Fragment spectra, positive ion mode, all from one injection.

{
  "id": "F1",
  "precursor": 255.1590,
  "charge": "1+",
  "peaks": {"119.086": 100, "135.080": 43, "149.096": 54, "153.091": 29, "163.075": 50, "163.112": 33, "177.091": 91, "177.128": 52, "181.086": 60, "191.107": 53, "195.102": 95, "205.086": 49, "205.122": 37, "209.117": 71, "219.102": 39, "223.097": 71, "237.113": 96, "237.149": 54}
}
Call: C14H23O4+; most likely C14H22O4 as [M+H]+. No structure assigned. tR 13.2 min.
Assigned peaks: 119.086: C9H11+; 135.080: C9H11O+; 149.096: C10H13O+; 153.091: C9H13O2+; 163.112: C11H15O+ (C3H8O3 lost); 177.091: C11H13O2+ (C3H10O2 lost); 177.128: C12H17O+ (C2H6O3 lost); 181.086: C10H13O3+ (C4H10O lost); 191.107: C12H15O2+ (C2H8O2 lost); 195.102: C11H15O3+ (C3H8O lost); 205.122: C13H17O2+ (CH6O2 lost); 209.117: C12H17O3+ (C2H6O lost); 237.149: C14H21O3+ (H2O lost)

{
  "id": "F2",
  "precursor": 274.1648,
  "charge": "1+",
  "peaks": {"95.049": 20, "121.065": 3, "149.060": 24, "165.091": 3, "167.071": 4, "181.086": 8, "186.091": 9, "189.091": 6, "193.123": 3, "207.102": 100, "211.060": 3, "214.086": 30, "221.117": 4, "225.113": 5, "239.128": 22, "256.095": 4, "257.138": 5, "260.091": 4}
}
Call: C13H24NO5+; most likely C13H20O5 as [M+NH4]+. No structure assigned. tR 13.2 min.
Assigned peaks: 95.049: C6H7O+; 149.060: C9H9O2+; 181.086: C10H13O3+ (C3H11NO2 lost); 186.091: C12H12NO+ (CH12O4 lost); 189.091: C12H13O2+ (CH11NO3 lost); 207.102: C12H15O3+ (CH9NO2 lost); 225.113: C12H17O4+ (CH7NO lost); 239.128: C13H19O4+ (H2O + NH3 lost); 257.138: C13H21O5+ (NH3 lost)

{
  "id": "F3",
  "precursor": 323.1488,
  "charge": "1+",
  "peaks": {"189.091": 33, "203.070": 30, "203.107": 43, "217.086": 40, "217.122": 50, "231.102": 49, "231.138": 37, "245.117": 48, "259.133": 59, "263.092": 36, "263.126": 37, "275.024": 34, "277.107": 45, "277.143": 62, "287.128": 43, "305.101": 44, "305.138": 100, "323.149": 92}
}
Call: The ion is C17H23O6+. tR 13.2 min.
Assigned peaks: 189.091: C12H13O2+; 203.070: C12H11O3+; 203.107: C13H15O2+; 217.086: C13H13O3+; 217.122: C14H17O2+; 231.102: C14H15O3+ (C3H8O3 lost); 231.138: C15H19O2+ (C2H4O4 lost); 245.117: C15H17O3+ (C2H6O3 lost); 259.133: C16H19O3+ (CH2O2 + H2O lost); 263.092: C14H15O5+ (C3H8O lost); 277.107: C15H17O5+ (C2H6O lost); 277.143: C16H21O4+ (CH2O2 lost); 287.128: C17H19O4+ (2 H2O lost); 305.138: C17H21O5+ (H2O lost); 323.149: precursor

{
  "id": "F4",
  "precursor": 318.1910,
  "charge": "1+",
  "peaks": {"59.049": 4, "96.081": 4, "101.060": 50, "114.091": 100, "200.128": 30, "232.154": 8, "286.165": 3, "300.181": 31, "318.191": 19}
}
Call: C15H28NO6+; most likely C15H27NO6 as [M+H]+. No structure assigned. Likely class: Fatty Acyls. tR 13.2 min.
Assigned peaks: 59.049: C3H7O+; 101.060: C5H9O2+; 114.091: C6H12NO+; 200.128: C10H18NO3+; 232.154: C11H22NO4+ (C4H6O2 lost); 300.181: C15H26NO5+ (H2O lost); 318.191: precursor

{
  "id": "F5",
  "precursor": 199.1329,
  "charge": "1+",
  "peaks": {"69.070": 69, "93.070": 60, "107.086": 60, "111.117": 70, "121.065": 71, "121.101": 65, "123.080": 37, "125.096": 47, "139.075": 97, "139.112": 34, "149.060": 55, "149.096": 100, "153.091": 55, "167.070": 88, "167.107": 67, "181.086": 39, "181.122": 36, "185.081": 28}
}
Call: The ion is C11H19O3+. tR 13.2 min.
Assigned peaks: 69.070: C5H9+; 93.070: C7H9+; 107.086: C8H11+ (C3H8O3 lost); 111.117: C8H15+ (C3H4O3 lost); 121.065: C8H9O+ (C3H10O2 lost); 121.101: C9H13+ (C2H6O3 lost); 123.080: C8H11O+ (C3H8O2 lost); 125.096: C8H13O+ (C3H6O2 lost); 139.075: C8H11O2+ (C3H8O lost); 139.112: C9H15O+ (C2H4O2 lost); 149.096: C10H13O+ (CH6O2 lost); 153.091: C9H13O2+ (C2H6O lost); 167.107: C10H15O2+ (CH4O lost); 181.122: C11H17O2+ (H2O lost)

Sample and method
Listed for the study as a whole: Synechococcus, environmental samples
Acquired on: Q Exactive HF
Preparation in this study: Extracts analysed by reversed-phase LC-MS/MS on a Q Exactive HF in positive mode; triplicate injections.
Method: positive mode LC-MS/MS, Q Exactive HF
Material: marine dissolved organic matter
Dataset: DOM Interlab-LCMS 2021 - Lab24
Keywords: InterLab Study, DOM
